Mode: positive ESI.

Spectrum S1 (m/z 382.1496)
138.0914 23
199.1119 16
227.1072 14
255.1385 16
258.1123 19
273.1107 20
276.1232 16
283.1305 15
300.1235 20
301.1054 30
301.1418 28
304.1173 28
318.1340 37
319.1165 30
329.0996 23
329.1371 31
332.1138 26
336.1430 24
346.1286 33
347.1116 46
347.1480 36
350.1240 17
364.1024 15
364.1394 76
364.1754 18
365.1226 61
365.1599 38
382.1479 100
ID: Ion formula C18H24NO8+; adduct and structure open. (p = 1.00). It comes off at 4.1 min.
Annotated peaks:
  382.1479: precursor
  365.1226: C18H21O8+ loss of NH3
  364.1394: C18H22NO7+ loss of H2O
  350.1240: C17H20NO7+ loss of CH4O
  346.1286: C18H20NO6+ loss of 2 H2O
  332.1138: C17H18NO6+ loss of CH6O2
  318.1340: C17H20NO5+ loss of CH2O2 + H2O
  304.1173: C16H18NO5+ loss of C2H6O3
  300.1235: C17H18NO4+ loss of CH6O4
  276.1232: C15H18NO4+ loss of C3H6O4
  258.1123: C15H16NO3+ loss of C3H8O5
  255.1385: C17H19O2+ loss of CH5NO6
  227.1072: C15H15O2+ loss of C3H9NO6
  199.1119: C14H15O+ loss of C4H9NO7

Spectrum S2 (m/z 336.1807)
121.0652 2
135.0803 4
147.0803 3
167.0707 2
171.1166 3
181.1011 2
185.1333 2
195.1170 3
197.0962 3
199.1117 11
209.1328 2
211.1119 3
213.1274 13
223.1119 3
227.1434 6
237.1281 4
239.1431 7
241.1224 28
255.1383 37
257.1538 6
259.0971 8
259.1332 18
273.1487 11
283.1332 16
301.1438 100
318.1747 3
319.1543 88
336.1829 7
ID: Level 3: related to the [M+NH4]+ ion of 11a-Hydroxy-4,4,9-trimethyl-9-vinyl-1,2,3,4,9,10,11,11a-octahydrodibenzo[c,e]oxepine-5,7-dione, C=CC1(C)C=C2C(=O)OC(=O)C3=C(CCCC3(C)C)C2(O)CC1, with +O -CH2 (+1.9793 Da). Likely C18H22O5, observed as [M+NH4]+. The link is tentative. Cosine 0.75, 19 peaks. It comes off at 7.0 min.
Annotated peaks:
  336.1829: precursor
  319.1543: C18H23O5+ loss of NH3
  301.1438: C18H21O4+ loss of H2O + NH3
  283.1332: C18H19O3+ loss of 2 H2O + NH3
  273.1487: C17H21O3+ loss of CH5NO2
  257.1538: C17H21O2+ loss of CH5NO3
  255.1383: C17H19O2+ loss of CH7NO3
  241.1224: C16H17O2+ loss of C2H9NO3
  239.1431: C17H19O+ loss of CH7NO4
  237.1281: C17H17O+ loss of CH9NO4
  227.1434: C16H19O+ loss of C2H7NO4
  211.1119: C15H15O+ loss of C3H11NO4
  199.1117: C14H15O+ loss of C4H11NO4
  195.1170: C15H15+ loss of C3H11NO5
  181.1011: C14H13+ loss of C4H13NO5
  147.0803: C10H11O+ loss of C8H15NO4
  121.0652: C8H9O+

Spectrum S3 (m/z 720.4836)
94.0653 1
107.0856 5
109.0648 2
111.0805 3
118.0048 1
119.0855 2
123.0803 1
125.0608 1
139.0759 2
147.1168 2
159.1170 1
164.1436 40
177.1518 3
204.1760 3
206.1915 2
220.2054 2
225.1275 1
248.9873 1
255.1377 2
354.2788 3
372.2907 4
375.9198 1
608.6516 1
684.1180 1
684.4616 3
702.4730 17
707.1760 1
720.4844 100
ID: Ion C44H66NO7+, likely [M+H]+ of C44H65NO7; structure open. Class: Azepines. (p = 0.96). It comes off at 8.4 min.
Annotated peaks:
  720.4844: precursor
  702.4730: C44H64NO6+ loss of H2O
  684.4616: C44H62NO5+ loss of 2 H2O
  372.2907: C24H38NO2+
  354.2788: C24H36NO+
  255.1377: C17H19O2+
  220.2054: C15H26N+
  206.1915: C14H24N+
  164.1436: C11H18N+
  139.0759: C8H11O2+
  119.0855: C9H11+
  111.0805: C7H11O+
  109.0648: C7H9O+
  107.0856: C8H11+
Possible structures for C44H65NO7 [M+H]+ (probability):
  C=C1CCCC2=NCC(C)C(C)CC23CCC(C2(C)C=C(C)C(=O)O2)=C(C)C3C=C(C)C(O)CC2OC3(CCC4(OC(CCC4(C)O)C1)O3)CC2C, p=48%
  not listed, p=52%

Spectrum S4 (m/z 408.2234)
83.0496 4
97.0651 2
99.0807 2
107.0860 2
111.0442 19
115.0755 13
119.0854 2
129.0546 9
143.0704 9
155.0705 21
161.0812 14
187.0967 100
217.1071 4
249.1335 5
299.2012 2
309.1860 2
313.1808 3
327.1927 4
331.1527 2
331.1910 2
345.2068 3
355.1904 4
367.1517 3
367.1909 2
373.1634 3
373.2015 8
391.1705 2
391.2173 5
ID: Ion C18H34NO9+, likely [M+NH4]+ of C18H30O9; structure open. Class: Carboxylic acids and derivatives. (p = 0.97). It comes off at 8.5 min.
Annotated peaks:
  249.1335: C11H21O6+ loss of C7H13NO3
  217.1071: C10H17O5+ loss of C8H17NO4
  187.0967: C9H15O4+
  161.0812: C7H13O4+
  155.0705: C8H11O3+
  143.0704: C7H11O3+
  129.0546: C6H9O3+
  115.0755: C6H11O2+
  111.0442: C6H7O2+
Possible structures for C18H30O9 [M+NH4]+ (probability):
  COC(=O)CCCCC(=O)OCCOCCOC(=O)CCCCC(=O)OC (in silico), p=16%
  CCCC(C(=O)OC)C(=O)OCCOCCOC(=O)C(CCC)C(=O)OC, p=5%
  COC(=O)C(C(=O)OCCOCCOC(=O)C(C(=O)OC)C(C)C)C(C)C, p=5%
  not listed, p=74%

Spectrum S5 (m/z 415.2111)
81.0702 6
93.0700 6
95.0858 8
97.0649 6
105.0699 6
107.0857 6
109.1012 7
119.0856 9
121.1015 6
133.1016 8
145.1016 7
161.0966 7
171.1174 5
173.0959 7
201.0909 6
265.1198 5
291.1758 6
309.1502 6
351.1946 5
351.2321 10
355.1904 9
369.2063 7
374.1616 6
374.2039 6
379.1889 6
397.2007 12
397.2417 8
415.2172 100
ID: No annotation. It comes off at 8.8 min.

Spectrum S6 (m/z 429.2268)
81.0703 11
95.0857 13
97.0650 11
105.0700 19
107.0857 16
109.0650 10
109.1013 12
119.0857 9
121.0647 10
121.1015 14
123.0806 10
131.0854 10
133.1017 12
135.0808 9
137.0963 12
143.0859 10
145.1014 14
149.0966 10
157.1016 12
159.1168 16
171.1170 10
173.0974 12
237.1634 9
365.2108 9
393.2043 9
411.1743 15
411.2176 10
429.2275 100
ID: Best ion formula, uncertain: C25H33O6+. (p = 0.82). It comes off at 9.3 min.
Annotated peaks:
  429.2275: precursor
  411.2176: C25H31O5+ loss of H2O
  365.2108: C24H29O3+ loss of CH2O2 + H2O
  237.1634: C18H21+ loss of C7H12O6
  171.1170: C13H15+
  159.1168: C12H15+
  157.1016: C12H13+
  149.0966: C10H13O+
  145.1014: C11H13+
  143.0859: C11H11+
  137.0963: C9H13O+
  135.0808: C9H11O+
  133.1017: C10H13+
  131.0854: C10H11+
  123.0806: C8H11O+
  121.1015: C9H13+
  121.0647: C8H9O+
  119.0857: C9H11+
  109.1013: C8H13+
  109.0650: C7H9O+
  107.0857: C8H11+
  105.0700: C8H9+
  97.0650: C6H9O+
  95.0857: C7H11+
  81.0703: C6H9+

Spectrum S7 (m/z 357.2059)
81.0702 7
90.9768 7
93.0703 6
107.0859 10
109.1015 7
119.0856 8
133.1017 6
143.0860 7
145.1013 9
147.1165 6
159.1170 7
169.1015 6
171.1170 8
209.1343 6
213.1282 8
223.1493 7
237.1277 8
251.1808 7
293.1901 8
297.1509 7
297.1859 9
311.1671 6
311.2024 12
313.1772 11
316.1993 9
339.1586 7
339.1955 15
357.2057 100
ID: Ion formula C22H29O4+; adduct and structure open. (p = 0.98). It comes off at 9.5 min.
Annotated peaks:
  357.2057: precursor
  339.1955: C22H27O3+ loss of H2O
  297.1859: C20H25O2+ loss of C2H4O2
  293.1901: C21H25O+ loss of CH2O2 + H2O
  237.1277: C17H17O+ loss of C5H12O3
  223.1493: C17H19+ loss of C5H10O4
  213.1282: C15H17O+ loss of C7H12O3
  171.1170: C13H15+ loss of C9H14O4
  169.1015: C13H13+ loss of C9H16O4
  159.1170: C12H15+ loss of C10H14O4
  147.1165: C11H15+
  145.1013: C11H13+
  143.0860: C11H11+
  133.1017: C10H13+
  119.0856: C9H11+
  109.1015: C8H13+
  107.0859: C8H11+
  93.0703: C7H9+
  81.0702: C6H9+

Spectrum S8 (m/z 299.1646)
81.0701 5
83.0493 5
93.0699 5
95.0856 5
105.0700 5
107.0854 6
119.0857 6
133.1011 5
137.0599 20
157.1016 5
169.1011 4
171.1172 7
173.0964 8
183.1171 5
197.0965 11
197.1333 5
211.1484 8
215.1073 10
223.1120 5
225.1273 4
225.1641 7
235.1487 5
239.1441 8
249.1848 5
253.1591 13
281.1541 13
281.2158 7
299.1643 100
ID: Ion formula C19H23O3+; adduct and structure open. (p = 1.00). It comes off at 9.5 min.
Annotated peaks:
  299.1643: precursor
  281.1541: C19H21O2+ loss of H2O
  253.1591: C18H21O+ loss of CH2O2
  239.1441: C17H19O+ loss of C2H4O2
  235.1487: C18H19+ loss of CH2O2 + H2O
  225.1641: C17H21+ loss of C2H2O3
  225.1273: C16H17O+ loss of C3H6O2
  223.1120: C16H15O+ loss of C3H8O2
  215.1073: C14H15O2+ loss of C5H8O
  211.1484: C16H19+ loss of C3H4O3
  197.1333: C15H17+ loss of C4H6O3
  197.0965: C14H13O+ loss of C5H10O2
  183.1171: C14H15+ loss of C5H8O3
  173.0964: C12H13O+ loss of C7H10O2
  171.1172: C13H15+ loss of C6H8O3
  169.1011: C13H13+ loss of C6H10O3
  157.1016: C12H13+ loss of C7H10O3
  137.0599: C8H9O2+ loss of C11H14O
  133.1011: C10H13+ loss of C9H10O3
  119.0857: C9H11+ loss of C10H12O3
  107.0854: C8H11+ loss of C11H12O3
  105.0700: C8H9+ loss of C11H14O3
  95.0856: C7H11+
  93.0699: C7H9+
  83.0493: C5H7O+
  81.0701: C6H9+

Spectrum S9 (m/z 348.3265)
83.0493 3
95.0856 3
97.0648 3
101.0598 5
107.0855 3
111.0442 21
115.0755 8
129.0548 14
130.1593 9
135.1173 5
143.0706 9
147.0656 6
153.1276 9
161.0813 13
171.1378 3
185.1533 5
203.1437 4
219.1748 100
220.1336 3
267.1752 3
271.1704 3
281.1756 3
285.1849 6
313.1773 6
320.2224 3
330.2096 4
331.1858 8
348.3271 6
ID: Ion formula C23H42NO+; adduct and structure open. Class: Benzene and substituted derivatives. (p = 0.91). It comes off at 9.7 min.
Annotated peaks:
  348.3271: precursor
  219.1748: C15H23O+ loss of C8H19N
  153.1276: C10H17O+ loss of C13H25N
  135.1173: C10H15+
  130.1593: C8H20N+

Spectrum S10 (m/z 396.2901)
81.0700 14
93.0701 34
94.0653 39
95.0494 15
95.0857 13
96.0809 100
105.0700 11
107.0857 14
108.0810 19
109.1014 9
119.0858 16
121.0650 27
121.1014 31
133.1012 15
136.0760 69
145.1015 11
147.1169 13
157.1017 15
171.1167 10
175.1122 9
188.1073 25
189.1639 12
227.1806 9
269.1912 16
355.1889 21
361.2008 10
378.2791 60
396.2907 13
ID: Ion formula C26H38NO2+; adduct and structure open. (p = 0.99). It comes off at 9.8 min.
Annotated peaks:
  396.2907: precursor
  378.2791: C26H36NO+ loss of H2O
  269.1912: C19H25O+ loss of C7H13NO
  227.1806: C17H23+ loss of C9H15NO2
  189.1639: C14H21+
  188.1073: C12H14NO+
  175.1122: C12H15O+
  171.1167: C13H15+
  157.1017: C12H13+
  147.1169: C11H15+
  145.1015: C11H13+
  136.0760: C8H10NO+
  133.1012: C10H13+
  121.1014: C9H13+
  121.0650: C8H9O+
  119.0858: C9H11+
  109.1014: C8H13+
  108.0810: C7H10N+
  107.0857: C8H11+
  105.0700: C8H9+
  96.0809: C6H10N+
  95.0857: C7H11+
  95.0494: C6H7O+
  94.0653: C6H8N+
  93.0701: C7H9+
  81.0700: C6H9+

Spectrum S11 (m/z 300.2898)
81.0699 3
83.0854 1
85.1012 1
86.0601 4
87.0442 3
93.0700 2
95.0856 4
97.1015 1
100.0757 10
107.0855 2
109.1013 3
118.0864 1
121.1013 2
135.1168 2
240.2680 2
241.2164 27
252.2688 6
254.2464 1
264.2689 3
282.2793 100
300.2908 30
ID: [M+H]+ of C18H37NO2. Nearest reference: SPB 18:1;O2; the fit is partial. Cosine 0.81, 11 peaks. It comes off at 9.9 min.
Annotated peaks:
  300.2908: precursor
  282.2793: C18H36NO+ loss of H2O
  264.2689: C18H34N+ loss of 2 H2O
  252.2688: C17H34N+ loss of CH4O2
  135.1168: C10H15+ loss of C8H23NO2
  121.1013: C9H13+ loss of C9H25NO2
  109.1013: C8H13+ loss of C10H25NO2
  107.0855: C8H11+ loss of C10H27NO2
  97.1015: C7H13+
  95.0856: C7H11+
  93.0700: C7H9+
  85.1012: C6H13+
  83.0854: C6H11+
  81.0699: C6H9+

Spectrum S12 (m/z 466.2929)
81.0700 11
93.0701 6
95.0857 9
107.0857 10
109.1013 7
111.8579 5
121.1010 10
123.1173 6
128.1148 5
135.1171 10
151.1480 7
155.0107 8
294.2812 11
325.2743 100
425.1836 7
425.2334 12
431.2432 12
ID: Fragments are those of a lysophosphatidylethanolamine. Mass fits LPE 17:1, C22H44NO7P, as [M+H]+. It comes off at 10.1 min.
Annotated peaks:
  325.2743: C20H37O3+ loss of C2H8NO4P
  155.0107: C3H8O5P+
  151.1480: C11H19+
  135.1171: C10H15+
  123.1173: C9H15+
  121.1010: C9H13+
  109.1013: C8H13+
  107.0857: C8H11+
  95.0857: C7H11+
  93.0701: C7H9+
  81.0700: C6H9+

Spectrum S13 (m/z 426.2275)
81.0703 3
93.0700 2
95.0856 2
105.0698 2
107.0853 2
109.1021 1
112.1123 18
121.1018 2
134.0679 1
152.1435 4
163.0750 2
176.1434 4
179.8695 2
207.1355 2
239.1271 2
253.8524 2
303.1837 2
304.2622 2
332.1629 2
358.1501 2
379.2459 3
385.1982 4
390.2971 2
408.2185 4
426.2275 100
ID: Best ion formula, uncertain: C25H32NO5+. (p = 0.68). It comes off at 10.2 min.
Annotated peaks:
  426.2275: precursor
  408.2185: C25H30NO4+ loss of H2O
  332.1629: C19H24O5+•
  239.1271: C13H19O4+ loss of C12H13NO
  176.1434: C12H18N+
  163.0750: C10H11O2+
  152.1435: C10H18N+
  121.1018: C9H13+
  112.1123: C7H14N+
  109.1021: C8H13+
  107.0853: C8H11+
  105.0698: C8H9+
  95.0856: C7H11+
  93.0700: C7H9+
  81.0703: C6H9+

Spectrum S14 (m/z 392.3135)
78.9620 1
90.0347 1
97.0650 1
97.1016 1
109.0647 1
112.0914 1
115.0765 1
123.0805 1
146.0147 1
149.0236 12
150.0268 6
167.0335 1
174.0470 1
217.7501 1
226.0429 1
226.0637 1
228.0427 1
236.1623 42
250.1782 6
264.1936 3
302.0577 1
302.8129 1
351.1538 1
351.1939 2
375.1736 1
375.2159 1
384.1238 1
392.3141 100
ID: Ion formula C22H43NNaO3+; adduct and structure open. Another ion of the same compound would help confirm this. (p = 0.97). It comes off at 10.5 min.
Annotated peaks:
  392.3141: precursor
  264.1936: C14H27NNaO2+ loss of C8H16O
  250.1782: C13H25NNaO2+ loss of C9H18O
  236.1623: C12H23NNaO2+ loss of C10H20O

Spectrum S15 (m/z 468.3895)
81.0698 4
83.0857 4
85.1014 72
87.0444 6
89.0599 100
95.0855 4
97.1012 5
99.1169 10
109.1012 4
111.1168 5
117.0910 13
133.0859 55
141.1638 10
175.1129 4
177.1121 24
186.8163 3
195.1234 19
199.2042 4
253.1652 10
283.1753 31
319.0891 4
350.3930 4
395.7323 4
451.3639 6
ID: Ion C24H54NO7+, likely [M+NH4]+ of C24H50O7; structure open. Class: Organooxygen compounds. (p = 0.97). It comes off at 10.9 min.
Annotated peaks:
  451.3639: C24H51O7+ loss of NH3
  283.1753: C12H27O7+ loss of C12H27N
  253.1652: C11H25O6+
  195.1234: C8H19O5+
  141.1638: C10H21+
  117.0910: C6H13O2+
  111.1168: C8H15+
  99.1169: C7H15+
  97.1012: C7H13+
  95.0855: C7H11+
  87.0444: C4H7O2+
  85.1014: C6H13+
  83.0857: C6H11+
Possible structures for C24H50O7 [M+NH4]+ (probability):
  CCCCCCCCCCOCC(C)OCC(C)OCCOCCOCCOCCO (in silico), p=15%
  not listed, p=85%

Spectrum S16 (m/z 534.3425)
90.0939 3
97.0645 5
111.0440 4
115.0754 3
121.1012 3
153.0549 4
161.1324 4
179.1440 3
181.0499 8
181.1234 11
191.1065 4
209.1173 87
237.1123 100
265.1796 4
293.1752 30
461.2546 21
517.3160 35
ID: Ion C30H48NO7+, likely [M+NH4]+ of C30H44O7; structure open. (p = 0.93). It comes off at 11.1 min.
Annotated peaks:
  517.3160: C30H45O7+ loss of NH3
  461.2546: C26H37O7+ loss of C4H11N
  293.1752: C17H25O4+
  265.1796: C16H25O3+
  237.1123: C13H17O4+
  209.1173: C12H17O3+
  191.1065: C12H15O2+
  181.1234: C11H17O2+
  181.0499: C9H9O4+
  161.1324: C12H17+
  153.0549: C8H9O3+
  97.0645: C6H9O+

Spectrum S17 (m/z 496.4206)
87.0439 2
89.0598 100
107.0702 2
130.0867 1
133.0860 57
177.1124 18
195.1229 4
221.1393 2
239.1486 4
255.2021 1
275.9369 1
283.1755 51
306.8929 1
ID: Ion C26H58NO7+, likely [M+NH4]+ of C26H54O7; structure open. Class: Organooxygen compounds. (p = 0.92). It comes off at 11.3 min.
Annotated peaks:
  283.1755: C12H27O7+
Possible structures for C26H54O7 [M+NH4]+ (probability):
  3,6,9,12,15,18-Hexaoxadotriacontan-1-ol, CCCCCCCCCCCCCCOCCOCCOCCOCCOCCOCCO, p=30%
  CCCCCCCCCCCCC(C)OCCOCCOCCOCCOCCOCCO (in silico), p=7%
  not listed, p=63%

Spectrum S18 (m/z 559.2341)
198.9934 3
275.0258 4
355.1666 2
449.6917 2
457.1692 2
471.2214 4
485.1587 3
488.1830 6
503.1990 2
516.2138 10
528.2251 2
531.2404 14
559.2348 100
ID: No annotation. It comes off at 11.6 min.

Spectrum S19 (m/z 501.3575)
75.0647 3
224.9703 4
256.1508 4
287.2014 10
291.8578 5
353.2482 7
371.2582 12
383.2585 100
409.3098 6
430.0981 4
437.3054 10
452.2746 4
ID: Ion formula C31H49O5+; adduct and structure open. (p = 0.95). It comes off at 11.8 min.
Annotated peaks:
  437.3054: C29H41O3+ loss of C2H8O2
  409.3098: C28H41O2+ loss of C3H8O3
  383.2585: C25H35O3+ loss of C6H14O2
  371.2582: C24H35O3+ loss of C7H14O2
  353.2482: C24H33O2+ loss of C7H16O3
  287.2014: C19H27O2+

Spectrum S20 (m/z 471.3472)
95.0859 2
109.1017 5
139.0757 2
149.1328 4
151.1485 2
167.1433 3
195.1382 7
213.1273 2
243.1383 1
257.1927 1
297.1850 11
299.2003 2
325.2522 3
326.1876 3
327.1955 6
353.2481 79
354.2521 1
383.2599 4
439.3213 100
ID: Ion formula C30H47O4+; adduct and structure open. (p = 1.00). It comes off at 11.8 min.
Annotated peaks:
  439.3213: C29H43O3+ loss of CH4O
  353.2481: C24H33O2+ loss of C6H14O2
  327.1955: C21H27O3+ loss of C9H20O
  297.1850: C20H25O2+ loss of C10H22O2
  195.1382: C12H19O2+
  109.1017: C8H13+

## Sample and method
Source given for the study: environmental samples
Acquired on: Q Exactive
Material: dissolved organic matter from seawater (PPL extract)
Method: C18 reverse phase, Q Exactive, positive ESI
Extract: solid phase extraction (PPL), methanol
Study: Lab ETNP 2017 and 2018
Tags: DOM, marine metabolomes
